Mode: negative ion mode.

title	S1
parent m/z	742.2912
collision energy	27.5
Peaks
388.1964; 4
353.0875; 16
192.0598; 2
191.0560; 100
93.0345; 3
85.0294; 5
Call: No annotation.

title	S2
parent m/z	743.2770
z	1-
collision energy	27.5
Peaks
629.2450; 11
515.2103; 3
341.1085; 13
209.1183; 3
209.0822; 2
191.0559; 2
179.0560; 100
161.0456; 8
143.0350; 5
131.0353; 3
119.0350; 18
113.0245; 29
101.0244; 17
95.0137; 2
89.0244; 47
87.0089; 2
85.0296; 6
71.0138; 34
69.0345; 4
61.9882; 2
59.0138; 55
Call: Ion formula C34H47O18-; adduct and structure open. Confidence 0.95.
Peak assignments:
  m/z 59.0138 C2H3O2-
  m/z 69.0345 C4H5O-
  m/z 71.0138 C3H3O2-
  m/z 85.0296 C4H5O2-
  m/z 89.0244 C3H5O3-
  m/z 101.0244 C4H5O3-
  m/z 113.0245 C5H5O3-
  m/z 119.0350 C4H7O4-
  m/z 143.0350 C6H7O4-
  m/z 161.0456 C6H9O5-
  m/z 179.0560 C6H11O6-
  m/z 341.1085 C12H21O11-
  m/z 629.2450 C29H41O15-

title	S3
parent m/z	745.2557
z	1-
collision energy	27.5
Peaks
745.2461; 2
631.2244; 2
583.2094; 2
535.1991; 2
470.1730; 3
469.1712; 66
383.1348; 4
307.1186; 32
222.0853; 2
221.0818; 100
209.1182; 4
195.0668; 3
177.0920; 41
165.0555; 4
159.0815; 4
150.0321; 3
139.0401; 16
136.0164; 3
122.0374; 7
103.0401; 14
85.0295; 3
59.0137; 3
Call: Ion formula C33H45O19-; adduct and structure open. Confidence 0.90.
Peak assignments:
  m/z 103.0401 C4H7O3-
  m/z 139.0401 C7H7O3-
  m/z 177.0920 C11H13O2-
  m/z 221.0818 C12H13O4-
  m/z 307.1186 C16H19O6-
  m/z 469.1712 C22H29O11-

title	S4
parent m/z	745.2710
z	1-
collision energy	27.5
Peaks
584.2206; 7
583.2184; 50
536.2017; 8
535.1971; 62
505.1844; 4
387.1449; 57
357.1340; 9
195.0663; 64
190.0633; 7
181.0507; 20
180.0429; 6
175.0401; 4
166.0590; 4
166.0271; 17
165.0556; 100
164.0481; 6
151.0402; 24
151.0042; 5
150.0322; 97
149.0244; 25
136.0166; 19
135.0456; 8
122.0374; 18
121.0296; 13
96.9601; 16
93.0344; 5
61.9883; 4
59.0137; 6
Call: C37H45O16-; most likely C37H46O16 as [M-H]-. No structure assigned. Class: Lignan glycosides. Confidence 0.99.
Peak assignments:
  m/z 59.0137 C2H3O2-
  m/z 93.0344 C6H5O-
  m/z 121.0296 C7H5O2-
  m/z 122.0374 C7H6O2-•
  m/z 135.0456 C8H7O2-
  m/z 136.0166 C7H4O3-•
  m/z 149.0244 C8H5O3-
  m/z 150.0322 C8H6O3-•
  m/z 151.0402 C8H7O3-
  m/z 165.0556 C9H9O3-
  m/z 166.0271 C8H6O4-•
  m/z 175.0401 C10H7O3-
  m/z 181.0507 C9H9O4-
  m/z 195.0663 C10H11O4-
  m/z 357.1340 C20H21O6-
  m/z 387.1449 C21H23O7-
  m/z 535.1971 C30H31O9-
  m/z 583.2184 C31H35O11-

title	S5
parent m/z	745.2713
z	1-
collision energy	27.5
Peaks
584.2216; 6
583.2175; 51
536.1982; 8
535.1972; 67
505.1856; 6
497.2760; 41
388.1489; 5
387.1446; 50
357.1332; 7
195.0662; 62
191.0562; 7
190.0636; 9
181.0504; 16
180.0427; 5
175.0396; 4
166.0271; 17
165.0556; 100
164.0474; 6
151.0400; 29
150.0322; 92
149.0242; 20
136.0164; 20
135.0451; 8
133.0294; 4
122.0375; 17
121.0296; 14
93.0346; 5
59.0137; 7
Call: C37H45O16-; most likely C37H46O16 as [M-H]-. No structure assigned. Confidence 0.99.
Peak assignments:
  m/z 59.0137 C2H3O2-
  m/z 93.0346 C6H5O-
  m/z 121.0296 C7H5O2-
  m/z 122.0375 C7H6O2-•
  m/z 133.0294 C8H5O2-
  m/z 135.0451 C8H7O2-
  m/z 136.0164 C7H4O3-•
  m/z 149.0242 C8H5O3-
  m/z 150.0322 C8H6O3-•
  m/z 151.0400 C8H7O3-
  m/z 165.0556 C9H9O3-
  m/z 166.0271 C8H6O4-•
  m/z 175.0396 C10H7O3-
  m/z 181.0504 C9H9O4-
  m/z 191.0562 C7H11O6-
  m/z 195.0662 C10H11O4-
  m/z 357.1332 C20H21O6-
  m/z 387.1446 C21H23O7-
  m/z 505.1856 C29H29O8-
  m/z 535.1972 C30H31O9-
  m/z 583.2175 C31H35O11-

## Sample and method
Study organism: Stemona japonica
Mass spectrometer: Q Exactive
Project: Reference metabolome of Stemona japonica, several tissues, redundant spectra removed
